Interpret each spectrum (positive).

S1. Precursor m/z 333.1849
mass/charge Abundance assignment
67.0523 5
105.0702 8 C8H9+
109.0631 6
128.0623 7
141.0700 10 C11H9+ (loss of C12H16O2)
143.0858 8 C11H11+ (loss of C12H14O2)
230.1078 7
241.1020 8
242.1091 29 C19H14+•
243.1174 13 C19H15+ (loss of C4H10O2)
247.9687 6
255.1176 9 C20H15+ (loss of C3H10O2)
256.1235 11
257.1324 7 C20H17+ (loss of C3H8O2)
271.1476 13 C21H19+ (loss of C2H6O2)
289.1592 100 C21H21O+ (loss of C2H4O)
303.1742 14 C22H23O+ (loss of CH2O)
315.1741 62 C23H23O+ (loss of H2O)
333.1867 66 precursor
Best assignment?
Ion formula C23H25O2+; adduct and structure open. Estimated probability 0.94. Retention 18.3 min.

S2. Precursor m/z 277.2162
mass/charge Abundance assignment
67.0544 24 C5H7+
71.0857 12 C5H11+
79.0543 36 C6H7+ (loss of C12H22O2)
81.0702 11 C6H9+ (loss of C12H20O2)
91.0546 6 C7H7+ (loss of C11H22O2)
93.0699 27 C7H9+ (loss of C11H20O2)
95.0859 12 C7H11+ (loss of C11H18O2)
107.0859 23 C8H11+ (loss of C10H18O2)
121.1015 24 C9H13+ (loss of C9H16O2)
127.1250 5
135.1169 40 C10H15+ (loss of C8H14O2)
171.2126 6
179.1432 49 C12H19O+ (loss of C6H10O)
218.1096 7
233.1327 8
240.8488 6
277.2160 100 precursor
What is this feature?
Ion formula C18H29O2+; adduct and structure open. Estimated probability 1.00. Retention 18.3 min.

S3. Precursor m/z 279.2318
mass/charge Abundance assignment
55.0548 6 C4H7+
67.0545 92 C5H7+
69.0699 5 C5H9+
79.0543 17 C6H7+
80.1163 4
81.0700 78 C6H9+ (loss of C12H22O2)
93.0697 5 C7H9+ (loss of C11H22O2)
95.0858 69 C7H11+ (loss of C11H20O2)
109.1014 22 C8H13+ (loss of C10H18O2)
121.1012 4 C9H13+ (loss of C9H18O2)
123.1170 19 C9H15+ (loss of C9H16O2)
137.1323 11 C10H17+ (loss of C8H14O2)
151.1483 4 C11H19+ (loss of C7H12O2)
173.1325 5
181.9308 4
195.1382 5 C12H19O2+ (loss of C6H12)
224.2663 5
279.2321 100 precursor
Annotation?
Ion formula C18H31O2+; adduct and structure open. Likely class: Fatty Acyls. Estimated probability 1.00. Retention 18.2 min.

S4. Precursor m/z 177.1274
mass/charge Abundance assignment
91.0545 4 C7H7+ (loss of C5H10O)
105.0700 12 C8H9+ (loss of C4H8O)
119.0856 10 C9H11+ (loss of C3H6O)
121.1014 6 C9H13+ (loss of C3H4O)
133.1014 38 C10H13+ (loss of C2H4O)
134.1091 17 C10H14+•
149.1327 100 C11H17+ (loss of CO)
177.1275 31 precursor
Best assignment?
Ion formula C12H17O+; adduct and structure open. Likely class: Benzene and substituted derivatives. Estimated probability 1.00. Retention 18.2 min.

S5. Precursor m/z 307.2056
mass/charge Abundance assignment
91.0544 10 C7H7+
93.0700 3 C7H9+
105.0702 19 C8H9+
115.0545 1 C9H7+ (loss of C13H20O)
117.0698 5 C9H9+ (loss of C13H18O)
119.0856 13 C9H11+ (loss of C13H16O)
128.0621 5 C10H8+•
129.0697 8 C10H9+ (loss of C12H18O)
130.0780 1
131.0857 11 C10H11+ (loss of C12H16O)
142.0779 2
143.0853 6 C11H11+ (loss of C11H16O)
144.0937 2
157.1015 3 C12H13+ (loss of C10H14O)
159.0805 2 C11H11O+ (loss of C11H16)
159.1171 13 C12H15+ (loss of C10H12O)
161.0959 6 C11H13O+ (loss of C11H14)
161.1325 2 C12H17+ (loss of C10H10O)
193.1015 2 C15H13+ (loss of C7H14O)
203.0848 2
205.1009 5 C16H13+ (loss of C6H14O)
219.1177 9 C17H15+ (loss of C5H12O)
220.1247 3 C17H16+•
221.1318 2 C17H17+ (loss of C5H10O)
232.1253 2
233.1320 5 C18H17+ (loss of C4H10O)
234.1390 5
249.1640 7 C19H21+ (loss of C3H6O)
261.1646 1 C20H21+ (loss of C2H6O)
263.1796 11 C20H23+ (loss of C2H4O)
277.1950 2 C21H25+ (loss of CH2O)
307.2051 100 precursor
Identity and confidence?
Ion formula C22H27O+; adduct and structure open. Estimated probability 0.96. Retention 18.2 min.

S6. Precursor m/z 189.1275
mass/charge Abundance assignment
57.0702 6 C4H9+ (loss of C9H8O)
91.0544 12 C7H7+ (loss of C6H10O)
105.0705 36 C8H9+ (loss of C5H8O)
107.0854 5 C8H11+ (loss of C5H6O)
117.0702 8 C9H9+ (loss of C4H8O)
119.0856 46 C9H11+ (loss of C4H6O)
129.0694 5 C10H9+ (loss of C3H8O)
131.0859 6 C10H11+ (loss of C3H6O)
133.1014 100 C10H13+ (loss of C3H4O)
145.1013 10 C11H13+ (loss of C2H4O)
147.0807 9 C10H11O+ (loss of C3H6)
147.1168 74 C11H15+ (loss of C2H2O)
161.1324 21 C12H17+ (loss of CO)
189.1275 48 precursor
What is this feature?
Ion formula C13H17O+; adduct and structure open. Estimated probability 1.00. Retention 18.3 min.

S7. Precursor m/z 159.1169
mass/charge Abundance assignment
67.0544 5 C5H7+ (loss of C7H8)
76.9332 4
91.0542 24 C7H7+ (loss of C5H8)
105.0703 27 C8H9+ (loss of C4H6)
115.0541 5 C9H7+ (loss of C3H8)
117.0702 16 C9H9+ (loss of C3H6)
117.9597 6
119.0859 34 C9H11+ (loss of C3H4)
128.0618 13
129.0700 87 C10H9+ (loss of C2H6)
130.0779 18 C10H10+•
131.0857 54 C10H11+ (loss of C2H4)
142.0784 5
143.0858 18 C11H11+ (loss of CH4)
144.0935 78 C11H12+•
159.1171 100 precursor
What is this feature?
Ion formula C12H15+; adduct and structure open. Estimated probability 1.00. Retention 18.3 min.

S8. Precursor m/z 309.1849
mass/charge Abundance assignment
91.0544 22 C7H7+
105.0701 26 C8H9+
119.0858 27 C9H11+ (loss of C12H14O2)
128.0620 8
131.0857 100 C10H11+ (loss of C11H14O2)
143.0855 18 C11H11+ (loss of C10H14O2)
161.0963 77 C11H13O+ (loss of C10H12O)
221.1329 4 C17H17+ (loss of C4H8O2)
247.1488 5 C19H19+ (loss of C2H6O2)
Best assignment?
Likely formula C21H24O2 ([M+H]+, ion C21H25O2+). Estimated probability 0.70. Retention 18.4 min.

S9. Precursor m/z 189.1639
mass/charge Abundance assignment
57.0704 12 C4H9+ (loss of C10H12)
91.0545 11 C7H7+ (loss of C7H14)
105.0701 35 C8H9+ (loss of C6H12)
117.0700 6 C9H9+ (loss of C5H12)
119.0857 37 C9H11+ (loss of C5H10)
129.0702 4
131.0857 13 C10H11+ (loss of C4H10)
133.1014 66 C10H13+ (loss of C4H8)
143.0857 5
145.1017 6 C11H13+ (loss of C3H8)
147.0804 9
147.1170 68 C11H15+ (loss of C3H6)
156.0941 4
161.0966 9
161.1325 13 C12H17+ (loss of C2H4)
171.1171 5
189.1640 100 precursor
Best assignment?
Ion formula C14H21+; adduct and structure open. Estimated probability 1.00. Retention 18.3 min.

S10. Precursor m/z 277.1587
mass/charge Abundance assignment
53.9344 5
142.1586 6
203.0852 10 C16H11+ (loss of C4H10O)
218.1093 23 C17H14+•
219.1161 8
233.1325 59 C18H17+ (loss of C2H4O)
259.1480 10 C20H19+ (loss of H2O)
277.1582 100 precursor
Identity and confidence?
Ion formula C20H21O+; adduct and structure open. Estimated probability 1.00. Retention 18.2 min.

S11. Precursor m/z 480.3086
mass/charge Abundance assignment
55.0547 8 C4H7+
62.0603 16 C2H8NO+
69.0700 6 C5H9+
162.0477 4
339.2895 100 C21H39O3+ (loss of C2H8NO4P)
395.3031 5
429.2585 4
443.1218 4
462.2989 29 C23H45NO6P+ (loss of H2O)
480.3099 79 precursor
Annotation?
Lipid: LPE 18:1 (C23H46NO7P, [M+H]+). Retention 18.3 min.

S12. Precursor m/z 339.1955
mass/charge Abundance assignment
55.0183 5 C3H3O+
55.0548 36 C4H7+
56.0579 4
56.9451 4
57.0703 36 C4H9+
58.0737 5
67.0545 5 C5H7+
69.0700 41 C5H9+
70.0735 11
71.0858 11 C5H11+
81.0700 20 C6H9+
83.0855 23 C6H11+
84.0888 8
91.0543 27 C7H7+
95.0856 9 C7H11+
97.0651 6 C6H9O+
97.1010 11 C7H13+
100.0759 6
105.0700 32 C8H9+
107.0849 8 C8H11+
114.0917 6
119.0857 35 C9H11+
128.0622 10 C10H8+•
131.0858 11 C10H11+
135.1165 8 C10H15+
143.0854 12 C11H11+ (loss of C11H16O3)
145.1013 11 C11H13+ (loss of C11H14O3)
159.0809 9 C11H11O+ (loss of C11H16O2)
161.0963 100 C11H13O+ (loss of C11H14O2)
163.1116 8 C11H15O+ (loss of C11H12O2)
166.1338 5
304.3089 34
322.3189 68
339.1962 61 precursor
What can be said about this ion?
Ion formula C22H27O3+; adduct and structure open. This ion alone may not settle the call. Estimated probability 0.92. Retention 18.2 min.

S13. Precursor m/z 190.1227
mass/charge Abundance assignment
119.0732 17 C8H9N+•
120.0810 23 C8H10N+ (loss of C4H6O)
143.0731 22 C10H9N+•
144.0810 9 C10H10N+ (loss of C2H6O)
148.1122 100 C10H14N+ (loss of C2H2O)
157.0884 5
172.1122 32 C12H14N+ (loss of H2O)
190.1228 60 precursor
What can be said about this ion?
Likely formula C12H15NO ([M+H]+, ion C12H16NO+). Estimated probability 0.91. Retention 18.1 min.

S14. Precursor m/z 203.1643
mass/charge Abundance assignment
57.0339 8 C3H5O+ (loss of C8H18O2)
57.0703 41 C4H9+ (loss of C7H14O3)
73.0286 100 C3H5O2+ (loss of C8H18O)
87.0807 12 C5H11O+ (loss of C6H12O2)
91.0391 15 C3H7O3+ (loss of C8H16)
119.0859 8 C9H11+ (loss of C2H12O3)
129.0912 49 C7H13O2+ (loss of C4H10O)
133.1014 5 C10H13+ (loss of CH10O3)
147.1017 17 C7H15O3+ (loss of C4H8)
147.1169 16
173.1326 5
175.1487 5
Best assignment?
Likely formula C11H22O3 ([M+H]+, ion C11H23O3+). Estimated probability 0.94. Retention 18.3 min.
Chance of each structure for C11H22O3 [M+H]+: butyl 3-butoxypropanoate, CCCCOCCC(=O)OCCCC: 0.07; 2,3-dibutoxypropanal, CCCCOCC(C=O)OCCCC: 0.04; 1,1-dibutoxypropan-2-one, CCCCOC(OCCCC)C(C)=O: 0.04; 1,3-dibutoxypropan-2-one, CCCCOCC(=O)COCCCC (in silico): 0.04; none of these: 0.81

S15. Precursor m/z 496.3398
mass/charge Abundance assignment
60.0809 16 C3H10N+
71.0729 6
86.0965 29 C5H12N+
104.1071 31 C5H14NO+
124.9999 11 C2H6O4P+
134.1644 5
164.8358 5
168.2175 5
184.0734 28 C5H15NO4P+
274.9858 6
276.0572 6
369.0589 6
392.9438 5
496.3402 100 precursor
What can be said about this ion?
lysophosphatidylcholine; LPC 16:0; C24H50NO7P; [M+H]+. Retention 18.2 min.

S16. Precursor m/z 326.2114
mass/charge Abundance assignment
66.8970 4
91.0542 19 C7H7+
105.0703 29 C8H9+
119.0858 44 C9H11+
128.0625 5
131.0858 100 C10H11+ (loss of C11H17NO2)
143.0857 15 C11H11+ (loss of C10H17NO2)
161.0960 73 C11H13O+ (loss of C10H15NO)
207.1164 4 C16H15+ (loss of C5H13NO2)
221.1329 4 C17H17+ (loss of C4H11NO2)
309.1850 5 C21H25O2+ (loss of NH3)
326.2111 37 precursor
What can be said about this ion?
Ion formula C21H28NO2+; adduct and structure open. Likely class: Benzene and substituted derivatives. Estimated probability 1.00. Retention 18.4 min.

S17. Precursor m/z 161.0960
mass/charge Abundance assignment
55.0183 13 C3H3O+ (loss of C8H10)
79.0544 7 C6H7+ (loss of C5H6O)
91.0544 48 C7H7+ (loss of C4H6O)
93.0700 6 C7H9+ (loss of C4H4O)
105.0701 100 C8H9+ (loss of C3H4O)
117.0696 15 C9H9+ (loss of C2H4O)
118.0779 9
119.0857 86 C9H11+ (loss of C2H2O)
128.0622 19 C10H8+•
131.0854 14 C10H11+ (loss of CH2O)
133.1014 62 C10H13+ (loss of CO)
143.0858 31 C11H11+ (loss of H2O)
161.0962 31 precursor
What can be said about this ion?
Ion formula C11H13O+; adduct and structure open. Estimated probability 1.00. Retention 18.2 min.

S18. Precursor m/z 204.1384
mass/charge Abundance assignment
64.0765 1
162.1283 1 C11H16N+ (loss of C2H2O)
174.0911 2 C11H12NO+ (loss of C2H6)
188.1071 11 C12H14NO+ (loss of CH4)
189.1149 20 C12H15NO+•
204.1384 100 precursor
What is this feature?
Likely formula C13H17NO ([M+H]+, ion C13H18NO+). Estimated probability 0.86. Retention 18.4 min.

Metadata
Organism or sample type: Camellia sinensis
Mass spectrometer: Thermo Q-Exactive Focus
Preparation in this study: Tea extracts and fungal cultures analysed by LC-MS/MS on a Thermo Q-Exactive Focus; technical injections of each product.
Material: dark tea leaves
Treatment: Huazhuan brick tea
Factory: Hunan Baishaxi Tea Factory Co. Ltd
Time: 2 years storage
Project: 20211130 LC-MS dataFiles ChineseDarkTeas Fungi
Tags: Chinese dark teas, fungi
